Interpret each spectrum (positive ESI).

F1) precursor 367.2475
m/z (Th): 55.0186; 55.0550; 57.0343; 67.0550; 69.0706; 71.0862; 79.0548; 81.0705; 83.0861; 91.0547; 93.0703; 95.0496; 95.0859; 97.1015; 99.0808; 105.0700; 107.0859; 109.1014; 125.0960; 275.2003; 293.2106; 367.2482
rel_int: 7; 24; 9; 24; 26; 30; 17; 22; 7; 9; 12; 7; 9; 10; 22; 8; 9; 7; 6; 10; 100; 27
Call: Ion formula C21H35O5+; adduct and structure open. Energy setting: 27.5.
Fragment ions: m/z 55.0186 C3H3O+; m/z 55.0550 C4H7+; m/z 57.0343 C3H5O+; m/z 67.0550 C5H7+; m/z 69.0706 C5H9+; m/z 71.0862 C5H11+; m/z 79.0548 C6H7+; m/z 81.0705 C6H9+; m/z 83.0861 C6H11+; m/z 91.0547 C7H7+; m/z 93.0703 C7H9+; m/z 95.0496 C6H7O+; m/z 95.0859 C7H11+; m/z 97.1015 C7H13+; m/z 99.0808 C6H11O+; m/z 105.0700 C8H9+; m/z 107.0859 C8H11+; m/z 109.1014 C8H13+; m/z 125.0960 C8H13O+; m/z 275.2003 C18H27O2+ loss of C3H8O3; m/z 293.2106 C18H29O3+ loss of C3H6O2; m/z 367.2482 C21H35O5+ precursor

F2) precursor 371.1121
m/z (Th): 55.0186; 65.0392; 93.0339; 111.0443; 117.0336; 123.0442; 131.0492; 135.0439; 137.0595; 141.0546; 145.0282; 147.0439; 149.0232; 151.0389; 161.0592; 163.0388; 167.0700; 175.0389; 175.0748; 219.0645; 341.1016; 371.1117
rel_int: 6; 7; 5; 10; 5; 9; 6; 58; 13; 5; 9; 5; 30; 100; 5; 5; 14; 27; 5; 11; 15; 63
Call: Ion C20H19O7+, likely [M+H]+ of C20H18O7; structure open. Energy setting: 27.5.
Fragment ions: m/z 55.0186 C3H3O+; m/z 65.0392 C5H5+; m/z 93.0339 C6H5O+; m/z 111.0443 C6H7O2+; m/z 117.0336 C8H5O+; m/z 123.0442 C7H7O2+; m/z 131.0492 C9H7O+; m/z 135.0439 C8H7O2+; m/z 137.0595 C8H9O2+; m/z 141.0546 C7H9O3+; m/z 145.0282 C9H5O2+; m/z 147.0439 C9H7O2+; m/z 149.0232 C8H5O3+; m/z 151.0389 C8H7O3+; m/z 161.0592 C10H9O2+; m/z 163.0388 C9H7O3+; m/z 167.0700 C9H11O3+; m/z 175.0389 C10H7O3+; m/z 175.0748 C11H11O2+; m/z 219.0645 C12H11O4+; m/z 341.1016 C19H17O6+ loss of CH2O; m/z 371.1117 C20H19O7+ precursor
Structure candidates for C20H18O7 [M+H]+, most likely first: 0.14 sesamolin, c1cc2c(cc1OC1OCC3C(c4ccc5c(c4)OCO5)OCC13)OCO2; 0.06 paulownin, OC12COC(c3ccc4c(c3)OCO4)C1COC2c1ccc2c(c1)OCO2; 0.04 Styraxin, COc1cc(C2OCC3C(c4ccc5c(c4)OCO5)OC(=O)C23)ccc1O; 0.76 other

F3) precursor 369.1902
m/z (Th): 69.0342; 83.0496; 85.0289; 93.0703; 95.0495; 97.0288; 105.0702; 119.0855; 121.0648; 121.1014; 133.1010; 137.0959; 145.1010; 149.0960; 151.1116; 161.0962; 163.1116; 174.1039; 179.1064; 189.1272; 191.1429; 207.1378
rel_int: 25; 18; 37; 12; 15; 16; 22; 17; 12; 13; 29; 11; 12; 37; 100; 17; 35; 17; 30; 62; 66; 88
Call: Ion formula C19H29O7+; adduct and structure open. Energy setting: 27.5.
Fragment ions: m/z 69.0342 C4H5O+; m/z 83.0496 C5H7O+; m/z 85.0289 C4H5O2+; m/z 93.0703 C7H9+; m/z 95.0495 C6H7O+; m/z 97.0288 C5H5O2+; m/z 105.0702 C8H9+; m/z 119.0855 C9H11+; m/z 121.0648 C8H9O+; m/z 121.1014 C9H13+; m/z 133.1010 C10H13+; m/z 137.0959 C9H13O+; m/z 145.1010 C11H13+; m/z 149.0960 C10H13O+; m/z 151.1116 C10H15O+; m/z 161.0962 C11H13O+; m/z 163.1116 C11H15O+; m/z 174.1039 C12H14O+•; m/z 179.1064 C11H15O2+; m/z 189.1272 C13H17O+; m/z 191.1429 C13H19O+; m/z 207.1378 C13H19O2+

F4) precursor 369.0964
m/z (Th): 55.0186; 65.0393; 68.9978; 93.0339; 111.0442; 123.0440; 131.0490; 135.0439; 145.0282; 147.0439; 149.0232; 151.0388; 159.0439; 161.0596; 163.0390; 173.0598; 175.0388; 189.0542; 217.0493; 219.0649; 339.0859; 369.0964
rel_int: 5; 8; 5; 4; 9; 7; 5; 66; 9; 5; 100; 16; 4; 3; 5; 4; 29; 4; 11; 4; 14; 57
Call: Ion formula C20H17O7+; adduct and structure open. Energy setting: 27.5.
Fragment ions: m/z 55.0186 C3H3O+; m/z 65.0393 C5H5+; m/z 68.9978 C3HO2+; m/z 93.0339 C6H5O+; m/z 111.0442 C6H7O2+; m/z 123.0440 C7H7O2+; m/z 131.0490 C9H7O+; m/z 135.0439 C8H7O2+; m/z 145.0282 C9H5O2+; m/z 147.0439 C9H7O2+; m/z 149.0232 C8H5O3+; m/z 151.0388 C8H7O3+; m/z 163.0390 C9H7O3+; m/z 175.0388 C10H7O3+; m/z 189.0542 C11H9O3+; m/z 217.0493 C12H9O4+; m/z 339.0859 C19H15O6+ loss of CH2O; m/z 369.0964 C20H17O7+ precursor

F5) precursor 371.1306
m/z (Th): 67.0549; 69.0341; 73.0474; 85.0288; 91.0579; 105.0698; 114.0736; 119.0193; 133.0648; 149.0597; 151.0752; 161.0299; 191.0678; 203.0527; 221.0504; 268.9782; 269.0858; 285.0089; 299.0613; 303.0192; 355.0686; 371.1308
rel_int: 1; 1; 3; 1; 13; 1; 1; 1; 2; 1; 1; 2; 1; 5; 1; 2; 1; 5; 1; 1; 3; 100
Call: Unassigned. Energy setting: 27.5.

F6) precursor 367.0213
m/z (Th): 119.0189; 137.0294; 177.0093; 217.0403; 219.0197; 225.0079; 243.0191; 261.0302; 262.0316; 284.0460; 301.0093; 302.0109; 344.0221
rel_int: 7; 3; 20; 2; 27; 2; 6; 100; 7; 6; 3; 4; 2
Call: No confident match or formula. Energy setting: 27.5.

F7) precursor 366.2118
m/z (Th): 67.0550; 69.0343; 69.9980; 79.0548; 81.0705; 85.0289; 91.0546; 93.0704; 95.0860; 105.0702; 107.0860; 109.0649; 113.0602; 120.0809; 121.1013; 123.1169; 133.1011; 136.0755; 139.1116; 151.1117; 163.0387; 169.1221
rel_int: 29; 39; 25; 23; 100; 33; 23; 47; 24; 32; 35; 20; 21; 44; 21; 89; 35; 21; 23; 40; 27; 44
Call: Ion formula C16H32NO8+; adduct and structure open. Energy setting: 27.5.
Fragment ions: m/z 67.0550 C5H7+; m/z 69.0343 C4H5O+; m/z 79.0548 C6H7+; m/z 81.0705 C6H9+; m/z 85.0289 C4H5O2+; m/z 91.0546 C7H7+; m/z 93.0704 C7H9+; m/z 95.0860 C7H11+; m/z 105.0702 C8H9+; m/z 107.0860 C8H11+; m/z 109.0649 C7H9O+; m/z 113.0602 C6H9O2+; m/z 121.1013 C9H13+; m/z 123.1169 C9H15+; m/z 133.1011 C10H13+; m/z 139.1116 C9H15O+; m/z 151.1117 C10H15O+; m/z 163.0387 C9H7O3+; m/z 169.1221 C10H17O2+

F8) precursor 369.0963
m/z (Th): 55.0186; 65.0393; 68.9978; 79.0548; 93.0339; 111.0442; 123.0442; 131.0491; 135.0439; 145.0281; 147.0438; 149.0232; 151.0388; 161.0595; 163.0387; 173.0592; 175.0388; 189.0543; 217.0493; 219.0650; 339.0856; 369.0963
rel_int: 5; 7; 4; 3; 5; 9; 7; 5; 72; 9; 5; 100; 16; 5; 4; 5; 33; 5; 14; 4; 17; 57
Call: Ion formula C20H17O7+; adduct and structure open. Energy setting: 27.5.
Fragment ions: m/z 55.0186 C3H3O+; m/z 65.0393 C5H5+; m/z 68.9978 C3HO2+; m/z 93.0339 C6H5O+; m/z 111.0442 C6H7O2+; m/z 123.0442 C7H7O2+; m/z 131.0491 C9H7O+; m/z 135.0439 C8H7O2+; m/z 145.0281 C9H5O2+; m/z 147.0438 C9H7O2+; m/z 149.0232 C8H5O3+; m/z 151.0388 C8H7O3+; m/z 161.0595 C10H9O2+; m/z 163.0387 C9H7O3+; m/z 173.0592 C11H9O2+; m/z 175.0388 C10H7O3+; m/z 189.0543 C11H9O3+; m/z 217.0493 C12H9O4+; m/z 339.0856 C19H15O6+ loss of CH2O; m/z 369.0963 C20H17O7+ precursor

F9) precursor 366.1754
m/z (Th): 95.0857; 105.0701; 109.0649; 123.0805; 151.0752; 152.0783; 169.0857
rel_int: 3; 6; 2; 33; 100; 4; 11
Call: Ion C15H28NO9+, likely [M+NH4]+ of C15H24O9; structure open. Likely class: Prenol lipids. Energy setting: 27.5.
Fragment ions: m/z 105.0701 C8H9+; m/z 123.0805 C8H11O+; m/z 151.0752 C9H11O2+; m/z 169.0857 C9H13O3+
Structure candidates for C15H24O9 [M+NH4]+, most likely first: 0.24 Ajugol, CC1(O)CC(O)C2C=COC(OC3OC(CO)C(O)C(O)C3O)C21; 0.09 CC1=COC(OC2OC(CO)C(O)C(O)C2O)C2C(O)CC(O)C12; 0.06 CC1CC(O)C2(O)C=COC(OC3OC(CO)C(O)C(O)C3O)C12; 0.04 OCC1=CCC2(O)CCOC(OC3OC(CO)C(O)C(O)C3O)C12; 0.57 other

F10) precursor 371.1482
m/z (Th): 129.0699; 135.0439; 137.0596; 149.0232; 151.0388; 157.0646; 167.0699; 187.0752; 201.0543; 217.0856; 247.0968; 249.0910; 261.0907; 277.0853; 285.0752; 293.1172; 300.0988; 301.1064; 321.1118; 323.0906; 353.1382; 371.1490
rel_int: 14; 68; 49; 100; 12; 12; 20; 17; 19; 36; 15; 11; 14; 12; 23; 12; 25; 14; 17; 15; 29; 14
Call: Ion formula C21H23O6+; adduct and structure open. Energy setting: 27.5.
Fragment ions: m/z 129.0699 C10H9+; m/z 135.0439 C8H7O2+; m/z 137.0596 C8H9O2+; m/z 149.0232 C8H5O3+; m/z 151.0388 C8H7O3+; m/z 157.0646 C11H9O+; m/z 167.0699 C9H11O3+; m/z 187.0752 C12H11O2+; m/z 201.0543 C12H9O3+; m/z 217.0856 C13H13O3+; m/z 247.0968 C14H15O4+; m/z 249.0910 C17H13O2+; m/z 261.0907 C18H13O2+; m/z 277.0853 C18H13O3+ loss of C3H10O3; m/z 285.0752 C16H13O5+ loss of C5H10O; m/z 293.1172 C19H17O3+ loss of C2H6O3; m/z 300.0988 C17H16O5+•; m/z 301.1064 C17H17O5+ loss of C4H6O; m/z 321.1118 C20H17O4+ loss of CH6O2; m/z 323.0906 C19H15O5+ loss of C2H8O; m/z 353.1382 C21H21O5+ loss of H2O; m/z 371.1490 C21H23O6+ precursor

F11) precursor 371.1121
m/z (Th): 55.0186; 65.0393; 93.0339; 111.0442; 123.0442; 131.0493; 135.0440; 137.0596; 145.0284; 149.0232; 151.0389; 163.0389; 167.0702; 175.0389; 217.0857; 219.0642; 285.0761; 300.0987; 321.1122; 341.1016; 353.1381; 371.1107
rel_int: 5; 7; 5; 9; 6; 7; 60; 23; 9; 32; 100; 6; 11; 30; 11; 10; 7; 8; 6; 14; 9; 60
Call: Ion C20H19O7+, likely [M+H]+ of C20H18O7; structure open. Energy setting: 27.5.
Fragment ions: m/z 55.0186 C3H3O+; m/z 65.0393 C5H5+; m/z 93.0339 C6H5O+; m/z 111.0442 C6H7O2+; m/z 123.0442 C7H7O2+; m/z 131.0493 C9H7O+; m/z 135.0440 C8H7O2+; m/z 137.0596 C8H9O2+; m/z 145.0284 C9H5O2+; m/z 149.0232 C8H5O3+; m/z 151.0389 C8H7O3+; m/z 163.0389 C9H7O3+; m/z 167.0702 C9H11O3+; m/z 175.0389 C10H7O3+; m/z 217.0857 C13H13O3+; m/z 285.0761 C16H13O5+ loss of C4H6O2; m/z 341.1016 C19H17O6+ loss of CH2O; m/z 371.1107 C20H19O7+ precursor
Structure candidates for C20H18O7 [M+H]+, most likely first: 0.14 sesamolin, c1cc2c(cc1OC1OCC3C(c4ccc5c(c4)OCO5)OCC13)OCO2; 0.06 paulownin, OC12COC(c3ccc4c(c3)OCO4)C1COC2c1ccc2c(c1)OCO2; 0.04 Styraxin, COc1cc(C2OCC3C(c4ccc5c(c4)OCO5)OC(=O)C23)ccc1O; 0.76 other

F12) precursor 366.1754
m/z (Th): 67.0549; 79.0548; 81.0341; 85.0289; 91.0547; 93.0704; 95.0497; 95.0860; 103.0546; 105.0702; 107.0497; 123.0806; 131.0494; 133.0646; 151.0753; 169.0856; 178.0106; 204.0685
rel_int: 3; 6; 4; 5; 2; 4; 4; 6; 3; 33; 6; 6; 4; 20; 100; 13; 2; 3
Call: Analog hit: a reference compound | CC1=C(COC2OC(CO)C(O)C(O)C2O)C(C(CO)C(=O)O)CC1 | [M+NH4]+ | delta -14.0157 | -CH2. Formula C15H24O9, [M+NH4]+. Probably one CH2 fewer (demethylated form or lower homolog); the site is not known. Treat the relationship as a lead only. Energy setting: 27.5.
Fragment ions: m/z 67.0549 C5H7+; m/z 79.0548 C6H7+; m/z 81.0341 C5H5O+; m/z 91.0547 C7H7+; m/z 93.0704 C7H9+; m/z 95.0497 C6H7O+; m/z 95.0860 C7H11+; m/z 103.0546 C8H7+; m/z 105.0702 C8H9+; m/z 123.0806 C8H11O+; m/z 133.0646 C9H9O+; m/z 151.0753 C9H11O2+; m/z 169.0856 C9H13O3+

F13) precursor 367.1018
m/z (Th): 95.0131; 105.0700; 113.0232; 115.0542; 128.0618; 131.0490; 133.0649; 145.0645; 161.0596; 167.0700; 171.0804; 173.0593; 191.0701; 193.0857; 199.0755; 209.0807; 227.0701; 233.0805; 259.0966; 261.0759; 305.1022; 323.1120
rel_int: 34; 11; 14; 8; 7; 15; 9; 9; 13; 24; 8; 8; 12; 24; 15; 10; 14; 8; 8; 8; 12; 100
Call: Best ion formula, uncertain: C17H19O9+. Energy setting: 27.5.
Fragment ions: m/z 95.0131 C5H3O2+; m/z 105.0700 C8H9+; m/z 113.0232 C5H5O3+; m/z 115.0542 C9H7+; m/z 131.0490 C9H7O+; m/z 133.0649 C9H9O+; m/z 145.0645 C10H9O+; m/z 161.0596 C10H9O2+; m/z 167.0700 C9H11O3+; m/z 171.0804 C12H11O+; m/z 173.0593 C11H9O2+; m/z 191.0701 C11H11O3+; m/z 193.0857 C11H13O3+; m/z 199.0755 C13H11O2+; m/z 209.0807 C11H13O4+; m/z 227.0701 C14H11O3+; m/z 233.0805 C13H13O4+; m/z 259.0966 C15H15O4+; m/z 261.0759 C14H13O5+; m/z 305.1022 C16H17O6+ loss of CH2O3; m/z 323.1120 C16H19O7+ loss of CO2

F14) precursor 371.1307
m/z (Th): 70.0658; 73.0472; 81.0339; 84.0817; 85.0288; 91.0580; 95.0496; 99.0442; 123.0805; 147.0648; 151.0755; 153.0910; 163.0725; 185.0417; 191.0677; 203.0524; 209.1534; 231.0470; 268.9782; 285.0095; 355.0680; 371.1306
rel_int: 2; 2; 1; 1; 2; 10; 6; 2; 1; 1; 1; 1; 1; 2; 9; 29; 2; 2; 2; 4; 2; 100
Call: Ion C15H24NaO9+, likely [M+Na]+ of C15H24O9; structure open. Energy setting: 27.5.
Fragment ions: m/z 85.0288 C4H5O2+; m/z 95.0496 C6H7O+; m/z 99.0442 C5H7O2+; m/z 123.0805 C8H11O+; m/z 153.0910 C9H13O2+; m/z 185.0417 C6H10NaO5+; m/z 191.0677 C9H12NaO3+; m/z 203.0524 C6H12NaO6+; m/z 209.1534 C13H21O2+; m/z 231.0470 C7H12NaO7+; m/z 371.1306 C15H24NaO9+ precursor

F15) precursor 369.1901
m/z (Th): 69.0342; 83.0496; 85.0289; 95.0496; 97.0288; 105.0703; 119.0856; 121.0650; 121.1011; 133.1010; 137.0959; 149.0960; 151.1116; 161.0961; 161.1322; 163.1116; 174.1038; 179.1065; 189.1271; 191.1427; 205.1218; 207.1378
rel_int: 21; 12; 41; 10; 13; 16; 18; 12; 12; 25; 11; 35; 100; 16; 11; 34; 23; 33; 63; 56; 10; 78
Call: Ion formula C19H29O7+; adduct and structure open. Energy setting: 27.5.
Fragment ions: m/z 69.0342 C4H5O+; m/z 83.0496 C5H7O+; m/z 85.0289 C4H5O2+; m/z 95.0496 C6H7O+; m/z 97.0288 C5H5O2+; m/z 105.0703 C8H9+; m/z 119.0856 C9H11+; m/z 121.0650 C8H9O+; m/z 121.1011 C9H13+; m/z 133.1010 C10H13+; m/z 137.0959 C9H13O+; m/z 149.0960 C10H13O+; m/z 151.1116 C10H15O+; m/z 161.0961 C11H13O+; m/z 161.1322 C12H17+; m/z 163.1116 C11H15O+; m/z 174.1038 C12H14O+•; m/z 179.1065 C11H15O2+; m/z 189.1271 C13H17O+; m/z 191.1427 C13H19O+; m/z 205.1218 C13H17O2+; m/z 207.1378 C13H19O2+

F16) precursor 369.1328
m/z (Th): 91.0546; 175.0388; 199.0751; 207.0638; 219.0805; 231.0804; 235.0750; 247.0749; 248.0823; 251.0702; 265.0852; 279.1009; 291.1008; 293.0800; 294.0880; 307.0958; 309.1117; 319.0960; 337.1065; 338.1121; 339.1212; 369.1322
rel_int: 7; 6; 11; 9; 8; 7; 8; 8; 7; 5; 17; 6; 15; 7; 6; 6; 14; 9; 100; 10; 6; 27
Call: Ion formula C21H21O6+; adduct and structure open. Energy setting: 27.5.
Fragment ions: m/z 91.0546 C7H7+; m/z 175.0388 C10H7O3+; m/z 199.0751 C13H11O2+; m/z 219.0805 C16H11O+; m/z 231.0804 C17H11O+; m/z 235.0750 C16H11O2+; m/z 247.0749 C17H11O2+; m/z 251.0702 C16H11O3+; m/z 265.0852 C17H13O3+; m/z 279.1009 C18H15O3+ loss of C3H6O3; m/z 291.1008 C19H15O3+ loss of C2H6O3; m/z 293.0800 C18H13O4+ loss of C3H8O2; m/z 307.0958 C19H15O4+ loss of C2H6O2; m/z 309.1117 C19H17O4+ loss of C2H4O2; m/z 319.0960 C20H15O4+ loss of CH6O2; m/z 337.1065 C20H17O5+ loss of CH4O; m/z 369.1322 C21H21O6+ precursor

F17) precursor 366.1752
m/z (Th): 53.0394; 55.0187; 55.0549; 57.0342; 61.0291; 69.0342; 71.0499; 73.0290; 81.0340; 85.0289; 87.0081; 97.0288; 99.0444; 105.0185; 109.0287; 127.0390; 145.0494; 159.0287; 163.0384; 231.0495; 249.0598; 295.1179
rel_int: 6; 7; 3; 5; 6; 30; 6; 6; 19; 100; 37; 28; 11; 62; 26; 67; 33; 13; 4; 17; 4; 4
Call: Ion C15H28NO9+, likely [M+NH4]+ of C15H24O9; structure open. Energy setting: 27.5.
Fragment ions: m/z 53.0394 C4H5+; m/z 55.0187 C3H3O+; m/z 57.0342 C3H5O+; m/z 61.0291 C2H5O2+; m/z 69.0342 C4H5O+; m/z 71.0499 C4H7O+; m/z 73.0290 C3H5O2+; m/z 81.0340 C5H5O+; m/z 85.0289 C4H5O2+; m/z 87.0081 C3H3O3+; m/z 97.0288 C5H5O2+; m/z 99.0444 C5H7O2+; m/z 105.0185 C3H5O4+; m/z 109.0287 C6H5O2+; m/z 127.0390 C6H7O3+; m/z 145.0494 C6H9O4+; m/z 159.0287 C6H7O5+
Structure candidates for C15H24O9 [M+NH4]+, most likely first: 0.43 CCC=CCCOC1OC(COC(=O)CC(=O)O)C(O)C(O)C1O; 0.57 other

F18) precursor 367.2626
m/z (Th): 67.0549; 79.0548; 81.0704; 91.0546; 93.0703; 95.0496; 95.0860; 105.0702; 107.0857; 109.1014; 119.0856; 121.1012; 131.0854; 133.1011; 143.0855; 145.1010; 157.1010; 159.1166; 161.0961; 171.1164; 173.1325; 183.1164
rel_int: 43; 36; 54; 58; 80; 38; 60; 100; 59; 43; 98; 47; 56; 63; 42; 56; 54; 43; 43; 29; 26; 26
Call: Ion formula C25H35O2+; adduct and structure open. Likely class: Prenol lipids. Energy setting: 27.5.
Fragment ions: m/z 67.0549 C5H7+; m/z 79.0548 C6H7+; m/z 81.0704 C6H9+; m/z 91.0546 C7H7+; m/z 93.0703 C7H9+; m/z 95.0496 C6H7O+; m/z 95.0860 C7H11+; m/z 105.0702 C8H9+; m/z 107.0857 C8H11+; m/z 109.1014 C8H13+; m/z 119.0856 C9H11+; m/z 121.1012 C9H13+; m/z 131.0854 C10H11+; m/z 133.1011 C10H13+; m/z 143.0855 C11H11+; m/z 145.1010 C11H13+; m/z 157.1010 C12H13+; m/z 159.1166 C12H15+; m/z 161.0961 C11H13O+; m/z 171.1164 C13H15+; m/z 173.1325 C13H17+; m/z 183.1164 C14H15+

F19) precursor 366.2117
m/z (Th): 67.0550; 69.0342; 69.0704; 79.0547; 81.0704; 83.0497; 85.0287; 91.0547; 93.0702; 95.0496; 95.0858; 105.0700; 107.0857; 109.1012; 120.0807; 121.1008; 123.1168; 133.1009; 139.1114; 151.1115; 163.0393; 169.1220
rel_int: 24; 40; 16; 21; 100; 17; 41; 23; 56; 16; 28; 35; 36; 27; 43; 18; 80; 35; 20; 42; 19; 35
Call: Ion formula C16H32NO8+; adduct and structure open. Energy setting: 27.5.
Fragment ions: m/z 67.0550 C5H7+; m/z 69.0342 C4H5O+; m/z 69.0704 C5H9+; m/z 79.0547 C6H7+; m/z 81.0704 C6H9+; m/z 83.0497 C5H7O+; m/z 85.0287 C4H5O2+; m/z 91.0547 C7H7+; m/z 93.0702 C7H9+; m/z 95.0496 C6H7O+; m/z 95.0858 C7H11+; m/z 105.0700 C8H9+; m/z 107.0857 C8H11+; m/z 109.1012 C8H13+; m/z 121.1008 C9H13+; m/z 123.1168 C9H15+; m/z 133.1009 C10H13+; m/z 139.1114 C9H15O+; m/z 151.1115 C10H15O+; m/z 163.0393 C9H7O3+; m/z 169.1220 C10H17O2+

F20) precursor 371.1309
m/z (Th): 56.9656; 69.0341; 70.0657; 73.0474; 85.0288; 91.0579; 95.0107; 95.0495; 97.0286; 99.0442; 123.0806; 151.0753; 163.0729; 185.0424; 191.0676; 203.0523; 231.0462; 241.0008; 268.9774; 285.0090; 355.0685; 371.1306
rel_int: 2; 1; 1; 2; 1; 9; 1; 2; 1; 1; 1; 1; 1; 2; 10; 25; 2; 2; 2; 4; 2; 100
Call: Ion C15H24NaO9+, likely [M+Na]+ of C15H24O9; structure open. Energy setting: 27.5.
Fragment ions: m/z 85.0288 C4H5O2+; m/z 95.0107 C3H4NaO2+; m/z 95.0495 C6H7O+; m/z 123.0806 C8H11O+; m/z 151.0753 C9H11O2+; m/z 163.0729 C8H12NaO2+; m/z 185.0424 C6H10NaO5+; m/z 191.0676 C9H12NaO3+; m/z 203.0523 C6H12NaO6+; m/z 371.1306 C15H24NaO9+ precursor

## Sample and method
Study organism: Catalpa ovata
Acquired on: Q Exactive
Data set: Reference metabolome of Catalpa ovata, several tissues, redundant spectra removed
